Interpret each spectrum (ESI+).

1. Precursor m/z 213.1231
{"peakList": [[213.1242, 999, "C10H17N2O3+ (precursor)"], [195.1136, 337, "C10H15N2O2+ (H2O lost)"], [185.1661, 60], [177.8785, 31], [177.1030, 407, "C10H13N2O+ (2 H2O lost)"], [168.1385, 50], [165.1022, 33, "C9H13N2O+ (CH4O2 lost)"], [149.1078, 104, "C9H13N2+ (CH2O2 + H2O lost)"], [140.1434, 62], [135.0918, 212, "C8H11N2+ (C2H6O3 lost)"], [123.0923, 47, "C7H11N2+ (C3H6O3 lost)"], [111.9391, 30], [86.0971, 58, "C5H12N+"], [72.0816, 100, "C4H10N+"]]}
Call: C10H17N2O3+; most likely C10H16N2O3 as [M+H]+. No structure assigned. Class: Diazines. RT 0.0 min.
Possible structures for C10H16N2O3 [M+H]+ (probability): 0.08 Cc1cnc(C)c(CC(O)C(O)CO)n1 (in silico); 0.07 4-(5,6-dimethylpyrazin-2-yl)butane-1,2,3-triol, Cc1ncc(CC(O)C(O)CO)nc1C; 0.04 Cc1cnc(CC(O)C(O)CO)c(C)n1 (in silico); 0.81 other

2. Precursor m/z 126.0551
{"peakList": [[126.0555, 398, "C6H8NO2+ (precursor)"], [109.0290, 999, "C6H5O2+ (NH3 lost)"], [108.0450, 781, "C6H6NO+ (H2O lost)"], [99.0447, 182, "C5H7O2+ (HCN lost)"], [98.0607, 66, "C5H8NO+ (CO lost)"], [84.9605, 180], [84.0817, 55], [84.0451, 77, "C4H6NO+ (C2H2O lost)"], [81.0343, 366, "C5H5O+ (CH3NO lost)"], [80.0501, 56, "C5H6N+ (CH2O2 lost)"], [71.0500, 232, "C4H7O+ (C2HNO lost)"], [57.0344, 50, "C3H5O+ (C3H3NO lost)"], [55.0187, 180, "C3H3O+ (C3H5NO lost)"], [53.0394, 149, "C4H5+ (C2H3NO2 lost)"]]}
Call: Composition C6H8NO2+; not identified further. RT 0.8 min.

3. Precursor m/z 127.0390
{"peakList": [[127.0394, 999, "C6H7O3+ (precursor)"], [110.0239, 84], [109.0290, 395, "C6H5O2+ (H2O lost)"], [99.0447, 183, "C5H7O2+ (CO lost)"], [97.0291, 65, "C5H5O2+ (CH2O lost)"], [83.0136, 54, "C4H3O2+ (C2H4O lost)"], [82.0659, 72], [81.0704, 58], [81.0342, 276, "C5H5O+ (CH2O2 lost)"], [71.0499, 91, "C4H7O+ (C2O2 lost)"], [69.0344, 284, "C4H5O+ (C2H2O2 lost)"], [57.0344, 59, "C3H5O+ (C3H2O2 lost)"], [55.0187, 87, "C3H3O+ (C3H4O2 lost)"], [53.0394, 134, "C4H5+ (C2H2O3 lost)"]]}
Call: Composition C6H7O3+; not identified further. RT 0.4 min.

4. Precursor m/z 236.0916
{"peakList": [[236.0928, 999, "C12H14NO4+ (precursor)"], [218.1184, 145], [218.0813, 344, "C12H12NO3+ (H2O lost)"], [212.9641, 138], [208.0979, 251, "C11H14NO3+ (CO lost)"], [200.0709, 133, "C12H10NO2+ (2 H2O lost)"], [190.1594, 193], [190.0865, 339, "C11H12NO2+ (CH2O2 lost)"], [176.0703, 173], [172.0763, 192, "C11H10NO+ (CH2O2 + H2O lost)"], [134.0603, 131, "C8H8NO+"], [115.9645, 168], [111.0446, 152, "C6H7O2+"], [81.0343, 240, "C5H5O+"]]}
Call: Composition C12H14NO4+; not identified further. RT 0.6 min.

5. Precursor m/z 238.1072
{"peakList": [[238.1085, 822, "C12H16NO4+ (precursor)"], [220.0977, 999, "C12H14NO3+ (H2O lost)"], [215.0140, 790], [214.9865, 209], [202.0864, 210, "C12H12NO2+ (2 H2O lost)"], [196.9767, 158], [192.1024, 463, "C11H14NO2+ (CH2O2 lost)"], [192.0667, 190, "C10H10NO3+ (C2H6O lost)"], [176.0720, 152, "C10H10NO2+ (C2H6O2 lost)"], [174.0920, 292, "C11H12NO+ (CH2O2 + H2O lost)"], [164.1077, 160, "C10H14NO+ (C2H2O3 lost)"], [164.0711, 160, "C9H10NO2+ (C3H6O2 lost)"], [142.0506, 168, "C6H8NO3+ (C6H8O lost)"], [128.9513, 157]]}
Call: Composition C12H16NO4+; not identified further. RT 0.9 min.

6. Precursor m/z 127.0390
{"peakList": [[127.0393, 999, "C6H7O3+ (precursor)"], [110.0241, 64], [109.0290, 442, "C6H5O2+ (H2O lost)"], [99.0446, 137, "C5H7O2+ (CO lost)"], [82.0657, 99], [81.0706, 49], [81.0344, 270, "C5H5O+ (CH2O2 lost)"], [71.0498, 100, "C4H7O+ (C2O2 lost)"], [69.0343, 335, "C4H5O+ (C2H2O2 lost)"], [64.8836, 37], [55.0187, 87, "C3H3O+ (C3H4O2 lost)"], [53.0394, 108, "C4H5+ (C2H2O3 lost)"]]}
Call: Composition C6H7O3+; not identified further. RT 0.0 min.

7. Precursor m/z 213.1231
{"peakList": [[213.1242, 999, "C10H17N2O3+ (precursor)"], [195.1135, 400, "C10H15N2O2+ (H2O lost)"], [185.1658, 38], [177.1028, 428, "C10H13N2O+ (2 H2O lost)"], [151.0871, 38, "C8H11N2O+ (C2H6O2 lost)"], [149.1082, 110, "C9H13N2+ (CH2O2 + H2O lost)"], [140.1440, 32], [135.0921, 223, "C8H11N2+ (C2H6O3 lost)"], [123.0922, 39, "C7H11N2+ (C3H6O3 lost)"], [86.0971, 76, "C5H12N+"], [83.0861, 33, "C6H11+"], [72.0815, 107, "C4H10N+"], [69.0704, 33, "C5H9+"], [57.0706, 32, "C4H9+"]]}
Call: C10H17N2O3+; most likely C10H16N2O3 as [M+H]+. No structure assigned. RT 0.4 min.
Possible structures for C10H16N2O3 [M+H]+ (probability): 0.08 Cc1cnc(C)c(CC(O)C(O)CO)n1 (in silico); 0.07 4-(5,6-dimethylpyrazin-2-yl)butane-1,2,3-triol, Cc1ncc(CC(O)C(O)CO)nc1C; 0.04 Cc1cnc(CC(O)C(O)CO)c(C)n1 (in silico); 0.81 other

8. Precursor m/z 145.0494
{"peakList": [[145.0500, 265, "C6H9O4+ (precursor)"], [127.0395, 267, "C6H7O3+ (H2O lost)"], [99.0448, 999, "C5H7O2+ (CH2O2 lost)"], [85.0290, 37], [81.0343, 88, "C5H5O+ (CH2O2 + H2O lost)"], [71.0500, 294, "C4H7O+ (C2H2O3 lost)"], [57.0343, 35], [53.0395, 38]]}
Call: Composition C6H9O4+; not identified further. RT 0.8 min.

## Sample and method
Source given for the study: cereal vinegar sediment (food)
Instrument: Q Exactive HF-X
Study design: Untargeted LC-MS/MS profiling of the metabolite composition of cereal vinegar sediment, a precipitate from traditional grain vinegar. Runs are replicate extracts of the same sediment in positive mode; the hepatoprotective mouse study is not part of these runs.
Material: cereal vinegar sediment
Method: positive mode, HSS T3, Q Exactive HF-X
Extract: 80% methanol
Project: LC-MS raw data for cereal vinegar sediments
